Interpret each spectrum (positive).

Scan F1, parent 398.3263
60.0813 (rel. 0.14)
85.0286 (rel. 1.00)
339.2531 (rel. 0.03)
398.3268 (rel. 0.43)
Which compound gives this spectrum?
Level 3: CAR 16:1 | C23H43NO4 | [M+H]+. Double-bond position and branching are not determined. Retention time: 364 s.
Peak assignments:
- 60.0813 C3H10N+
- 85.0286 C4H5O2+
- 398.3268 C23H44NO4+ precursor

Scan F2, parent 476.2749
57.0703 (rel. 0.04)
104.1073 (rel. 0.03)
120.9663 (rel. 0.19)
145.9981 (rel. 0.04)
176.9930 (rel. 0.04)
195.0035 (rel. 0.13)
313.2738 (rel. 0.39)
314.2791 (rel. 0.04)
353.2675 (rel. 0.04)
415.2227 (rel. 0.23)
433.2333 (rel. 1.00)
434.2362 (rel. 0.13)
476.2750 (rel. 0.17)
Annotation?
C21H44NO7P, seen as [M+Na]+: LPE 16:0. Branching and the place of the chain on the backbone are not determined. Belongs to lysophosphatidylethanolamine. Retention time: 367 s.
Peak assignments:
- 57.0703 C4H9+
- 145.9981 C2H6NNaO3P+
- 176.9930 C3H7NaO5P+
- 195.0035 C3H9NaO6P+
- 313.2738 C19H37O3+
- 353.2675 C19H38NaO4+
- 415.2227 C19H37NaO6P+ (loss of C2H7NO)
- 433.2333 C19H39NaO7P+ (loss of C2H5N)
- 476.2750 C21H44NNaO7P+ precursor

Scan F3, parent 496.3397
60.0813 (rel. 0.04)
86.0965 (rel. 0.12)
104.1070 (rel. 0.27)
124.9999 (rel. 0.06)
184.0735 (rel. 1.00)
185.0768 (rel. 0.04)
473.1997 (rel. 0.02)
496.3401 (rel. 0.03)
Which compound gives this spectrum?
Fragments are those of a lysophosphatidylcholine. Mass fits LPC 16:0, C24H50NO7P, as [M+H]+. Retention time: 358 s.
Peak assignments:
- 86.0965 C5H12N+
- 104.1070 C5H14NO+
- 124.9999 C2H6O4P+
- 184.0735 C5H15NO4P+
- 496.3401 C24H51NO7P+ precursor

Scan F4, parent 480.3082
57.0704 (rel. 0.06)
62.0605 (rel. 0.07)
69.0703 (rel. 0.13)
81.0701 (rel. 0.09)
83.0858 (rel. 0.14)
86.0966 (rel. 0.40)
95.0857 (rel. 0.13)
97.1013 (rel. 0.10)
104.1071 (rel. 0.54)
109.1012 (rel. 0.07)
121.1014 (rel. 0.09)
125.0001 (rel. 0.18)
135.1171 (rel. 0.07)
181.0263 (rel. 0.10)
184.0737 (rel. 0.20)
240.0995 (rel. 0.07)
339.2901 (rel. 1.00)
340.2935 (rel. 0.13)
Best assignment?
Composition C23H47NO7P+; not identified further. Class: Glycerophospholipids. Confidence 1.00. Retention time: 372 s.
Peak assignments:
- 57.0704 C4H9+
- 62.0605 C2H8NO+
- 69.0703 C5H9+
- 81.0701 C6H9+
- 83.0858 C6H11+
- 86.0966 C5H12N+
- 95.0857 C7H11+
- 97.1013 C7H13+
- 104.1071 C5H14NO+
- 109.1012 C8H13+
- 121.1014 C9H13+
- 125.0001 C2H6O4P+
- 135.1171 C10H15+
- 181.0263 C5H10O5P+
- 184.0737 C5H15NO4P+
- 240.0995 C8H19NO5P+
- 339.2901 C21H39O3+

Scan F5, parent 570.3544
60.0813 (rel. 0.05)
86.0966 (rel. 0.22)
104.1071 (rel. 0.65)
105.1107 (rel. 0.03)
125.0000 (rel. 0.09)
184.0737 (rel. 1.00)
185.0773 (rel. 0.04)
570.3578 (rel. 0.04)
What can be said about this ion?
Level 3: LPC 22:5 | C30H52NO7P | [M+H]+. Retention time: 368 s.
Peak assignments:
- 60.0813 C3H10N+
- 86.0966 C5H12N+
- 104.1071 C5H14NO+
- 125.0000 C2H6O4P+
- 184.0737 C5H15NO4P+
- 570.3578 C30H53NO7P+ precursor

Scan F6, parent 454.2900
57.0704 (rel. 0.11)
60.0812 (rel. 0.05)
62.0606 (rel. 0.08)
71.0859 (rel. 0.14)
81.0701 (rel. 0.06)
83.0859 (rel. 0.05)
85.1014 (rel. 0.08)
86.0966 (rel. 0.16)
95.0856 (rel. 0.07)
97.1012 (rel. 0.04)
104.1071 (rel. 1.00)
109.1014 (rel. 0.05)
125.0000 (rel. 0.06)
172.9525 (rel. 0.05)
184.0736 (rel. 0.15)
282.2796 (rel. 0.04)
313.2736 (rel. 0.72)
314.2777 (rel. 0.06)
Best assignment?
Composition C21H45NO7P+; not identified further. Class: Glycerophospholipids. Confidence 1.00. Retention time: 359 s.
Peak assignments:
- 57.0704 C4H9+
- 60.0812 C3H10N+
- 62.0606 C2H8NO+
- 71.0859 C5H11+
- 81.0701 C6H9+
- 83.0859 C6H11+
- 85.1014 C6H13+
- 86.0966 C5H12N+
- 95.0856 C7H11+
- 97.1012 C7H13+
- 104.1071 C5H14NO+
- 109.1014 C8H13+
- 125.0000 C2H6O4P+
- 184.0736 C5H15NO4P+
- 282.2796 C18H36NO+
- 313.2736 C19H37O3+

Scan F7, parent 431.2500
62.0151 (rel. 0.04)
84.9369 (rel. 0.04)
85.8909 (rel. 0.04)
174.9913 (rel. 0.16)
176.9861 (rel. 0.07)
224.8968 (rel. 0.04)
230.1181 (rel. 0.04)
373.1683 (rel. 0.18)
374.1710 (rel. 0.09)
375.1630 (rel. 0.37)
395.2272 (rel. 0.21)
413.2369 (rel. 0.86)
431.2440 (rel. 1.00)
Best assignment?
Unassigned. Retention time: 339 s.

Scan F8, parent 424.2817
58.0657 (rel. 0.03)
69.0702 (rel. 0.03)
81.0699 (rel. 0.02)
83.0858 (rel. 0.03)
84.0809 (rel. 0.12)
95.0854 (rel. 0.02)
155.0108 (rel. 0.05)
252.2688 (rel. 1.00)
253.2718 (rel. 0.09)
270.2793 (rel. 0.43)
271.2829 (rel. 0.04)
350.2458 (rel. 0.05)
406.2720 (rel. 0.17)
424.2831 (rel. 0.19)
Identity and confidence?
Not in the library, but it fragments like LPE O-16:1 offset by -14.0157 = -CH2. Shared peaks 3, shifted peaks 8. Ion C20H43NO6P+, neutral C20H42NO6P. Probably one CH2 fewer (demethylated form or lower homolog); the site is not known. The link is tentative. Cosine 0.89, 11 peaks. Retention time: 359 s.
Peak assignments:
- 69.0702 C5H9+
- 81.0699 C6H9+
- 83.0858 C6H11+
- 84.0809 C5H10N+
- 95.0854 C7H11+
- 155.0108 C3H8O5P+
- 252.2688 C17H34N+
- 270.2793 C17H36NO+
- 350.2458 C17H37NO4P+ (loss of C3H6O2)
- 406.2720 C20H41NO5P+ (loss of H2O)
- 424.2831 C20H43NO6P+ precursor

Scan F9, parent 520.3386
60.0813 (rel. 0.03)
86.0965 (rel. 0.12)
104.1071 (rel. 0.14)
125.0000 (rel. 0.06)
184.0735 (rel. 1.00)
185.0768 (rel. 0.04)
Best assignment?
LPC 18:2, C26H50NO7P, [M+H]+; lysophosphatidylcholine by its class-specific fragments. The chain is known only by its carbons and double bonds. Retention time: 345 s.
Peak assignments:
- 86.0965 C5H12N+
- 104.1071 C5H14NO+
- 125.0000 C2H6O4P+
- 184.0735 C5H15NO4P+

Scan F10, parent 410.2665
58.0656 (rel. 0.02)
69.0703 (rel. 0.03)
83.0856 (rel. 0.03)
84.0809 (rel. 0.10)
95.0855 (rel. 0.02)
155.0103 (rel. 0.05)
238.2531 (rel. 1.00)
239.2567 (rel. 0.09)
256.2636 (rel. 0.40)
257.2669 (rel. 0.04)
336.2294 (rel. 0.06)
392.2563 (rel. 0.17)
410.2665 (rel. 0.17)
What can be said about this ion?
[M+H]+ of LPE O-14:1, C19H40NO6P. Confidence 0.94. Retention time: 344 s.
Peak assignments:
- 84.0809 C5H10N+
- 155.0103 C3H8O5P+
- 238.2531 C16H32N+
- 256.2636 C16H34NO+
- 336.2294 C16H35NO4P+ (loss of C3H6O2)
- 392.2563 C19H39NO5P+ (loss of H2O)
- 410.2665 C19H41NO6P+ precursor

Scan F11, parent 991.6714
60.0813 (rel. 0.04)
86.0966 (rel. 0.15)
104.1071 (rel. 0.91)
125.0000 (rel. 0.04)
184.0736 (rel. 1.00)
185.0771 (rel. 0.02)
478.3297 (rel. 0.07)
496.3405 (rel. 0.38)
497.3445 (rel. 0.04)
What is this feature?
Composition C48H101N2O14P2+; not identified further. Class: Glycerophospholipids. Confidence 0.98. Retention time: 369 s.
Peak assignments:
- 60.0813 C3H10N+
- 86.0966 C5H12N+
- 104.1071 C5H14NO+
- 125.0000 C2H6O4P+
- 184.0736 C5H15NO4P+
- 478.3297 C24H49NO6P+
- 496.3405 C24H51NO7P+

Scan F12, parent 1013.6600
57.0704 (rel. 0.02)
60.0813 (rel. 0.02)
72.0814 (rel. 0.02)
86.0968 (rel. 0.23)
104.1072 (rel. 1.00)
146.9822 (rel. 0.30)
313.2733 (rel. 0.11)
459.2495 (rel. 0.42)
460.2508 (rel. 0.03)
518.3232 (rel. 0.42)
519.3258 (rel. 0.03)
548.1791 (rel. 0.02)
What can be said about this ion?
Composition C48H100N2NaO14P2+; not identified further. Class: Glycerophospholipids. Confidence 0.99. Retention time: 367 s.
Peak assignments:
- 86.0968 C5H12N+
- 104.1072 C5H14NO+
- 146.9822 C2H5NaO4P+
- 313.2733 C19H37O3+

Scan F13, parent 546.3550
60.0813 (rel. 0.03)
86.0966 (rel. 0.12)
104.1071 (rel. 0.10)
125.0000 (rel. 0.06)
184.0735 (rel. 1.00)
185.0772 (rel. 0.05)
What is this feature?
[M+H]+ of LPC 20:3, C28H52NO7P (rule-based lipid annotation). Retention time: 365 s.
Peak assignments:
- 86.0966 C5H12N+
- 104.1071 C5H14NO+
- 125.0000 C2H6O4P+
- 184.0735 C5H15NO4P+

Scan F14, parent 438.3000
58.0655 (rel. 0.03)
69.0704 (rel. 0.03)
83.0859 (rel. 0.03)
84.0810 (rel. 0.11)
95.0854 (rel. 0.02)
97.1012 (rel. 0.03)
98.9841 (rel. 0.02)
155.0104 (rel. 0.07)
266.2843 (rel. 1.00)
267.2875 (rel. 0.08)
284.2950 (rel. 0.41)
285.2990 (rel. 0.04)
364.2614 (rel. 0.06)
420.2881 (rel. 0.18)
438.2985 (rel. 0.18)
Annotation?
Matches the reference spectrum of LPE O-16:1: C21H44NO6P, ion [M+H]+. (ether lysophosphatidylethanolamine). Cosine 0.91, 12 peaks. Retention time: 371 s.
Peak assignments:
- 83.0859 C6H11+
- 84.0810 C5H10N+
- 95.0854 C7H11+
- 97.1012 C7H13+
- 98.9841 H4O4P+
- 155.0104 C3H8O5P+
- 266.2843 C18H36N+
- 284.2950 C18H38NO+
- 364.2614 C18H39NO4P+ (loss of C3H6O2)
- 420.2881 C21H43NO5P+ (loss of H2O)
- 438.2985 C21H45NO6P+ precursor

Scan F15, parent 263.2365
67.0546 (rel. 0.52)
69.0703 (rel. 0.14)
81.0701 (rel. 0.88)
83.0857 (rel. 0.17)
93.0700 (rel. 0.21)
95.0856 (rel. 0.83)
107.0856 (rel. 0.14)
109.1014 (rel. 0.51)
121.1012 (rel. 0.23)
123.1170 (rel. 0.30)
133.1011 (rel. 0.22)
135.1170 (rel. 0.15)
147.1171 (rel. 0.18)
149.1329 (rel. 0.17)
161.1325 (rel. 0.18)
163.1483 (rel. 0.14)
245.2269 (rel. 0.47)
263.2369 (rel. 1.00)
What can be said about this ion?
Composition C18H31O+; not identified further. Class: Fatty Acyls. Confidence 1.00. Retention time: 353 s.
Peak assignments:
- 67.0546 C5H7+
- 69.0703 C5H9+
- 81.0701 C6H9+
- 83.0857 C6H11+
- 93.0700 C7H9+
- 95.0856 C7H11+
- 107.0856 C8H11+
- 109.1014 C8H13+
- 121.1012 C9H13+
- 123.1170 C9H15+
- 133.1011 C10H13+
- 135.1170 C10H15+
- 147.1171 C11H15+
- 149.1329 C11H17+
- 161.1325 C12H17+
- 163.1483 C12H19+
- 245.2269 C18H29+ (loss of H2O)
- 263.2369 C18H31O+ precursor

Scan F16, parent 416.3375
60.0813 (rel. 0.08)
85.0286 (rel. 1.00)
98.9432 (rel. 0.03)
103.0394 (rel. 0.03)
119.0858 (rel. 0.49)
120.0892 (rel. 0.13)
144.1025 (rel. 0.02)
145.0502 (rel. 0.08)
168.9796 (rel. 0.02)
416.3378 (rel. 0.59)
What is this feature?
Fragments are those of a acylcarnitine. Mass fits CAR 16:0;O, C23H45NO5, as [M+H]+. Retention time: 349 s.
Peak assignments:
- 60.0813 C3H10N+
- 85.0286 C4H5O2+
- 119.0858 C9H11+
- 145.0502 C6H9O4+
- 416.3378 C23H46NO5+ precursor

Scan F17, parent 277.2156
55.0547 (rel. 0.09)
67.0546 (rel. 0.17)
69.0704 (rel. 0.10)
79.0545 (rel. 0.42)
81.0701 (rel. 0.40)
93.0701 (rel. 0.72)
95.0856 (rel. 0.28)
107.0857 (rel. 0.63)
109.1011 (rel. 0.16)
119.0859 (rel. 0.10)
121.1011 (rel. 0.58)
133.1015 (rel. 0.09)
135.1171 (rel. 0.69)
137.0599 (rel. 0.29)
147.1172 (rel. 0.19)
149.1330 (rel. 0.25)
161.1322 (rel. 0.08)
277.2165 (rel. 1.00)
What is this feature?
Composition C18H29O2+; not identified further. Class: Fatty Acyls. Confidence 1.00. Retention time: 353 s.
Peak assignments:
- 55.0547 C4H7+
- 67.0546 C5H7+
- 69.0704 C5H9+
- 79.0545 C6H7+
- 81.0701 C6H9+
- 93.0701 C7H9+
- 95.0856 C7H11+
- 107.0857 C8H11+
- 109.1011 C8H13+
- 119.0859 C9H11+
- 121.1011 C9H13+
- 133.1015 C10H13+
- 135.1171 C10H15+
- 137.0599 C8H9O2+
- 147.1172 C11H15+
- 149.1330 C11H17+
- 161.1322 C12H17+
- 277.2165 C18H29O2+ precursor

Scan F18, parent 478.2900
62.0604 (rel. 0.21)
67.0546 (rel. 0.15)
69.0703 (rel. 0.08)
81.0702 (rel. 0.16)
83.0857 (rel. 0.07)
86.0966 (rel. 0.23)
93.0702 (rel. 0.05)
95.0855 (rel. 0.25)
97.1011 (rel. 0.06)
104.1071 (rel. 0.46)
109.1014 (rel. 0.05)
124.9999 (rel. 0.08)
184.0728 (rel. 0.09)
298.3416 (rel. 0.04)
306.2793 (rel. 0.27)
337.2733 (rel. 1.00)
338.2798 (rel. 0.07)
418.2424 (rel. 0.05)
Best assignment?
Composition C23H45NO7P+; not identified further. Class: Glycerophospholipids. Confidence 1.00. Retention time: 347 s.
Peak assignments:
- 62.0604 C2H8NO+
- 67.0546 C5H7+
- 69.0703 C5H9+
- 81.0702 C6H9+
- 83.0857 C6H11+
- 86.0966 C5H12N+
- 93.0702 C7H9+
- 95.0855 C7H11+
- 97.1011 C7H13+
- 104.1071 C5H14NO+
- 109.1014 C8H13+
- 124.9999 C2H6O4P+
- 184.0728 C5H15NO4P+
- 306.2793 C20H36NO+
- 337.2733 C21H37O3+

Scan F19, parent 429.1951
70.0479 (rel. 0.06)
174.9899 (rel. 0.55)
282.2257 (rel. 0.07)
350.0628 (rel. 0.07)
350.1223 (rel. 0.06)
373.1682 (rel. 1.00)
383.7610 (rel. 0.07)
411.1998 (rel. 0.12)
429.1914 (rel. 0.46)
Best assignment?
No confident match or formula. Retention time: 341 s.

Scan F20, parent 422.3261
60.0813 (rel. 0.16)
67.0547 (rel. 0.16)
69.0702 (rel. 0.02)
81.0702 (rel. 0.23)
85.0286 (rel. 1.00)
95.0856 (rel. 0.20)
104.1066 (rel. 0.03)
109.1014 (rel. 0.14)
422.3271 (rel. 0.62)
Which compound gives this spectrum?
Composition C25H44NO4+; not identified further. Class: Fatty Acyls. Confidence 1.00. Retention time: 357 s.
Peak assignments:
- 60.0813 C3H10N+
- 67.0547 C5H7+
- 81.0702 C6H9+
- 85.0286 C4H5O2+
- 95.0856 C7H11+
- 109.1014 C8H13+
- 422.3271 C25H44NO4+ precursor

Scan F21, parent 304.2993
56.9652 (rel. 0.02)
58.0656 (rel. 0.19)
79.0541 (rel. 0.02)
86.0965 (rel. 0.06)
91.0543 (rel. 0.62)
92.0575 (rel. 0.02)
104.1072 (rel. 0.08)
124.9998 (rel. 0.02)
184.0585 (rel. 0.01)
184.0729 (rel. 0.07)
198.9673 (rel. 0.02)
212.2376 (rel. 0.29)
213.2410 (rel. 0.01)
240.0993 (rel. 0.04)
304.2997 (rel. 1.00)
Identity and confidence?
Benzododecinium, CCCCCCCCCCCC[N+](C)(C)Cc1ccccc1 or a close isomer (C21H38N, [M]+). Class: Benzene and substituted derivatives. Confidence 0.94. Retention time: 360 s.
Ranked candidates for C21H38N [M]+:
- Benzododecinium, CCCCCCCCCCCC[N+](C)(C)Cc1ccccc1 (0.94)
- none of these (0.06)
Peak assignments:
- 58.0656 C3H8N+
- 86.0965 C5H12N+
- 91.0543 C7H7+
- 212.2376 C14H30N+ (loss of C7H8)
- 304.2997 C21H38N+ precursor

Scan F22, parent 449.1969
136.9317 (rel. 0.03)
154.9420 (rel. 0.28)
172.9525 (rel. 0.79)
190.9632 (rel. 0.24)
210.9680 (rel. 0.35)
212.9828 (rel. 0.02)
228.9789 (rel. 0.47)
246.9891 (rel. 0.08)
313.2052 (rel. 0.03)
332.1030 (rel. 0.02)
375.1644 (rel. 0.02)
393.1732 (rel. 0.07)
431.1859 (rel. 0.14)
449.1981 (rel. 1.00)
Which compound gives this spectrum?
Unknown. Retention time: 368 s.

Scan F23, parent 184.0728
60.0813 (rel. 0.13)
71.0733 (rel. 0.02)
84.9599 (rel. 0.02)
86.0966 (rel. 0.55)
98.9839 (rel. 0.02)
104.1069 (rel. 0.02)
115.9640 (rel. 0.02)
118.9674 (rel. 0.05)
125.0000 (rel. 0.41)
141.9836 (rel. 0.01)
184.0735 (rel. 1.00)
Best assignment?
Composition C5H15NO4P+; not identified further. Confidence 1.00. Retention time: 351 s.
Peak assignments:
- 60.0813 C3H10N+
- 86.0966 C5H12N+ (loss of H3PO4)
- 125.0000 C2H6O4P+ (loss of C3H9N)
- 184.0735 C5H15NO4P+ precursor

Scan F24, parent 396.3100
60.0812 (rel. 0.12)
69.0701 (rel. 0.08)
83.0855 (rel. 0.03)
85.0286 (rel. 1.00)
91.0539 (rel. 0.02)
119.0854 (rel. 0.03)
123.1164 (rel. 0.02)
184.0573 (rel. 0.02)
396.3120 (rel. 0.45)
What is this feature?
Composition C23H42NO4+; not identified further. Class: Fatty Acyls. Confidence 1.00. Retention time: 344 s.
Peak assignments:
- 60.0812 C3H10N+
- 69.0701 C5H9+
- 85.0286 C4H5O2+
- 396.3120 C23H42NO4+ precursor

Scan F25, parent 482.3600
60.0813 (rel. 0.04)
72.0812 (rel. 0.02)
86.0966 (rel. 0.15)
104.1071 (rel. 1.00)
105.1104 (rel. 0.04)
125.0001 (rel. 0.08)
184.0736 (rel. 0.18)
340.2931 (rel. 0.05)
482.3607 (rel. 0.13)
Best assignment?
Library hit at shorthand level: LPC O-16:0 | C24H52NO6P | [M+H]+. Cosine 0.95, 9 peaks. Retention time: 373 s.
Peak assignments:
- 60.0813 C3H10N+
- 86.0966 C5H12N+
- 104.1071 C5H14NO+
- 125.0001 C2H6O4P+
- 184.0736 C5H15NO4P+
- 482.3607 C24H53NO6P+ precursor

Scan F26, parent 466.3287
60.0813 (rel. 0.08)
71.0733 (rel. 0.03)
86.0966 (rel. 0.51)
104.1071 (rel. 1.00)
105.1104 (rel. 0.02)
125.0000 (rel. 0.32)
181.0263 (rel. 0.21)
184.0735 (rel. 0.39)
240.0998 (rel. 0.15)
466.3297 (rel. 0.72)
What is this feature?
[M+H]+ of LPC O-15:1, C23H48NO6P. Confidence 0.99. Retention time: 361 s.
Peak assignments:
- 60.0813 C3H10N+
- 86.0966 C5H12N+
- 104.1071 C5H14NO+
- 125.0000 C2H6O4P+
- 181.0263 C5H10O5P+
- 184.0735 C5H15NO4P+
- 240.0998 C8H19NO5P+
- 466.3297 C23H49NO6P+ precursor

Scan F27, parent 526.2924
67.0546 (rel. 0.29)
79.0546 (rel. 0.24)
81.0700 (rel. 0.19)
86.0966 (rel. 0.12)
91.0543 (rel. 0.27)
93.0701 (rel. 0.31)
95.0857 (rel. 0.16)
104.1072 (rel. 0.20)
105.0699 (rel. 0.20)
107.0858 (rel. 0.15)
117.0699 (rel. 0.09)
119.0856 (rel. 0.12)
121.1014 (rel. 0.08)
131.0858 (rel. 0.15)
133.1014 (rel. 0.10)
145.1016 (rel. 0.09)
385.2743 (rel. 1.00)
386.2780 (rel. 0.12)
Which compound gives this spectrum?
[M+H]+ of LPE 22:6, C27H44NO7P (rule-based lipid annotation). Retention time: 352 s.
Peak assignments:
- 67.0546 C5H7+
- 79.0546 C6H7+
- 81.0700 C6H9+
- 91.0543 C7H7+
- 93.0701 C7H9+
- 95.0857 C7H11+
- 105.0699 C8H9+
- 107.0858 C8H11+
- 117.0699 C9H9+
- 119.0856 C9H11+
- 121.1014 C9H13+
- 131.0858 C10H11+
- 133.1014 C10H13+
- 145.1016 C11H13+
- 385.2743 C25H37O3+

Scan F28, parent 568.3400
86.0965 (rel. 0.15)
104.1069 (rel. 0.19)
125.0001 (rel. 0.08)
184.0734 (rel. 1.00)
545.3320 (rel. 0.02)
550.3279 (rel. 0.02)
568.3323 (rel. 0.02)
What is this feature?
Level 3: LPC 22:6 | C30H50NO7P | [M+H]+. Double-bond position and branching are not determined. Retention time: 350 s.
Peak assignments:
- 86.0965 C5H12N+
- 104.1069 C5H14NO+
- 125.0001 C2H6O4P+
- 184.0734 C5H15NO4P+

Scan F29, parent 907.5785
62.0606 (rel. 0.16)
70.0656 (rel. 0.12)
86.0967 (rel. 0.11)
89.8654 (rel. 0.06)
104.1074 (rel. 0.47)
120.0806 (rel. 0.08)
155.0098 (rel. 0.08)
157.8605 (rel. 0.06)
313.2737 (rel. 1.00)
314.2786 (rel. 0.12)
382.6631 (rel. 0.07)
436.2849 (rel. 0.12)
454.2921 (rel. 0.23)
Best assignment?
Composition C42H89N2O14P2+; not identified further. Class: Glycerophospholipids. Confidence 0.97. Retention time: 368 s.
Peak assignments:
- 62.0606 C2H8NO+
- 70.0656 C4H8N+
- 86.0967 C5H12N+
- 104.1074 C5H14NO+
- 120.0806 C8H10N+
- 313.2737 C19H37O3+
- 436.2849 C28H38NO3+

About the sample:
Organism: Mus musculus
MS platform: Q Exactive
Sample: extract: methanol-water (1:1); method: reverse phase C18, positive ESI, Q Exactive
Data set: ABX 3D Mouse Plates 1-16
Repository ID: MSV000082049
